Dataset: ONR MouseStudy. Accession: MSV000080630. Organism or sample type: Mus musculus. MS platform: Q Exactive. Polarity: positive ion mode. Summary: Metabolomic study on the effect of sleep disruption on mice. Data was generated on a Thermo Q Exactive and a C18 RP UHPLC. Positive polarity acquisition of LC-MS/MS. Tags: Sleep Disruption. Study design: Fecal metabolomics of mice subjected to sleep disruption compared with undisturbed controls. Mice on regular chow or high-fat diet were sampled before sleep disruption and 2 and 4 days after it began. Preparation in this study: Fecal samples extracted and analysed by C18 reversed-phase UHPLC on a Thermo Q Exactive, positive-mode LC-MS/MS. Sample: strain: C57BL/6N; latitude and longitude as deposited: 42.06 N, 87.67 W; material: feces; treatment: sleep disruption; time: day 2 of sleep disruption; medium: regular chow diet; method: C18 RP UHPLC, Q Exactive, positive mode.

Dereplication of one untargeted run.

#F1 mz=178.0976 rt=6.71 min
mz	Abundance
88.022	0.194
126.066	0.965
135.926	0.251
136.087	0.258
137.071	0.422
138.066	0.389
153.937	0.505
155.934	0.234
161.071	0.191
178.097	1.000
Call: Ion formula C9H12N3O+; adduct and structure open.
Peak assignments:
126.066 C5H8N3O+
136.087 C7H10N3+
137.071 C7H9N2O+
138.066 C6H8N3O+
161.071 C9H9N2O+
178.097 precursor

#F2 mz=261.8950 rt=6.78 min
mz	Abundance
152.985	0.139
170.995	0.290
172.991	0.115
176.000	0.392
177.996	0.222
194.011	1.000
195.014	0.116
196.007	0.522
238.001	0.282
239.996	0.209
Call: Unassigned.

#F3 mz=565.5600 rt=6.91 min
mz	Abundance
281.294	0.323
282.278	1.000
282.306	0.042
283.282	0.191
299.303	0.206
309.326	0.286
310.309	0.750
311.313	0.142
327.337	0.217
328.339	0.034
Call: Unassigned.

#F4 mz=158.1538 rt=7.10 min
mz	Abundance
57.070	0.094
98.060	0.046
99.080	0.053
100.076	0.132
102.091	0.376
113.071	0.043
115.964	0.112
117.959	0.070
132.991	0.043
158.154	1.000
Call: C9H20NO+; most likely C9H19NO as [M+H]+. No structure assigned.
Peak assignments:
57.070 C4H9+
99.080 C6H11O+
100.076 C5H10NO+
102.091 C5H12NO+
158.154 precursor

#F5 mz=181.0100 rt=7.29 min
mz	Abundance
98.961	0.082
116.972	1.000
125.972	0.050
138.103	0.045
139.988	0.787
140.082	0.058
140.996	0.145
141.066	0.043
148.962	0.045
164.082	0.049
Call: No confident match or formula.

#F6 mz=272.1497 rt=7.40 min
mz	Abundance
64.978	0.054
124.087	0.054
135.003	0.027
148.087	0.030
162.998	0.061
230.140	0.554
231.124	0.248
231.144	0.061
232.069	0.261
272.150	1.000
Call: No confident match or formula.

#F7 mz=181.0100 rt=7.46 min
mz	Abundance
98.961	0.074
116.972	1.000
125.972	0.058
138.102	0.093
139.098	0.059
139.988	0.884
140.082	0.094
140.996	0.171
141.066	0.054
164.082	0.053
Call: Not annotated.

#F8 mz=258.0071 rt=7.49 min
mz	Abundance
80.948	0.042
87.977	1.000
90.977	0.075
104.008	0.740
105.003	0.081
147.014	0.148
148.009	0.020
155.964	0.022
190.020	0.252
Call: No confident match or formula.

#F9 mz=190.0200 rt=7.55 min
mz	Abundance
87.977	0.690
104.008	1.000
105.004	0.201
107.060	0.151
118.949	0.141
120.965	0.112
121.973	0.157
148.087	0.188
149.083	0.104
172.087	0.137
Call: Unknown.

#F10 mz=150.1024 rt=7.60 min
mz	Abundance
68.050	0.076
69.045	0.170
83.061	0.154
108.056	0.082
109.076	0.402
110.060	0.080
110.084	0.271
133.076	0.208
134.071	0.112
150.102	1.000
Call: Ion formula C8H12N3+; adduct and structure open.
Peak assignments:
68.050 C4H6N+
69.045 C3H5N2+
83.061 C4H7N2+
108.056 C5H6N3+
109.076 C6H9N2+
133.076 C8H9N2+
134.071 C7H8N3+
150.102 precursor

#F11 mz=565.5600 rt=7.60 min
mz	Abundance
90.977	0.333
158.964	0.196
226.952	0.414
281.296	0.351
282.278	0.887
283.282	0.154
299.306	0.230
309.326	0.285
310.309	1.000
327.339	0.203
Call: No confident match or formula.

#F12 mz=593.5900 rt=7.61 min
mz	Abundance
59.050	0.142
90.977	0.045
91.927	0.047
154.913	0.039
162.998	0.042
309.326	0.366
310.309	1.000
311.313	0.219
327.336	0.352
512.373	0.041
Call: No annotation.

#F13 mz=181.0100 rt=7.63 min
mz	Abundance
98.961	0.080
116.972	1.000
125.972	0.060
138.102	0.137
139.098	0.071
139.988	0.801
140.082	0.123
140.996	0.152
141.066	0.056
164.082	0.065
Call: No confident match or formula.

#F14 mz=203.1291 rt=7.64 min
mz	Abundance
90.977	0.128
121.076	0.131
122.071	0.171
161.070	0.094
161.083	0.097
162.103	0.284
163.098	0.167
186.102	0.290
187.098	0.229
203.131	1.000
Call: Unknown.

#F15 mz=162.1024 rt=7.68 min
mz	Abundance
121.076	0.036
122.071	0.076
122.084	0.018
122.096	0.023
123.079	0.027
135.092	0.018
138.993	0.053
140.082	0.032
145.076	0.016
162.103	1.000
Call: Ion formula C9H12N3+; adduct and structure open.
Peak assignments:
121.076 C7H9N2+
122.071 C6H8N3+
122.096 C8H12N+
135.092 C8H11N2+
145.076 C9H9N2+
162.103 precursor

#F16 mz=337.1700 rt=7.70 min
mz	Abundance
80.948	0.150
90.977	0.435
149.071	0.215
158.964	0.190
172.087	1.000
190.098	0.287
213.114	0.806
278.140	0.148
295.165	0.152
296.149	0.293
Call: Not annotated.

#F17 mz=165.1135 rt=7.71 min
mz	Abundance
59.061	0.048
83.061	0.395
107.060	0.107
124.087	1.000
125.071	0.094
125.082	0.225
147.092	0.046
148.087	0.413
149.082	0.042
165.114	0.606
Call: Ion formula C8H13N4+; adduct and structure open.
Peak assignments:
59.061 C2H7N2+
83.061 C4H7N2+
107.060 C6H7N2+
124.087 C6H10N3+
125.082 C5H9N4+
148.087 C8H10N3+
149.082 C7H9N4+
165.114 precursor

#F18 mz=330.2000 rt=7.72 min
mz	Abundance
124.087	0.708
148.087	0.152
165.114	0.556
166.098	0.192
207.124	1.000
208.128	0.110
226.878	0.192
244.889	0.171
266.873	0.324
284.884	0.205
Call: Not annotated.

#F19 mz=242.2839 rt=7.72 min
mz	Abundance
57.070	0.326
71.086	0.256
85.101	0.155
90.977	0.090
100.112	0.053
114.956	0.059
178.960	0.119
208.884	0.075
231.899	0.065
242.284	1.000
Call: Ion formula C16H36N+; adduct and structure open.
Peak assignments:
57.070 C4H9+
71.086 C5H11+
85.101 C6H13+
100.112 C6H14N+
242.284 precursor
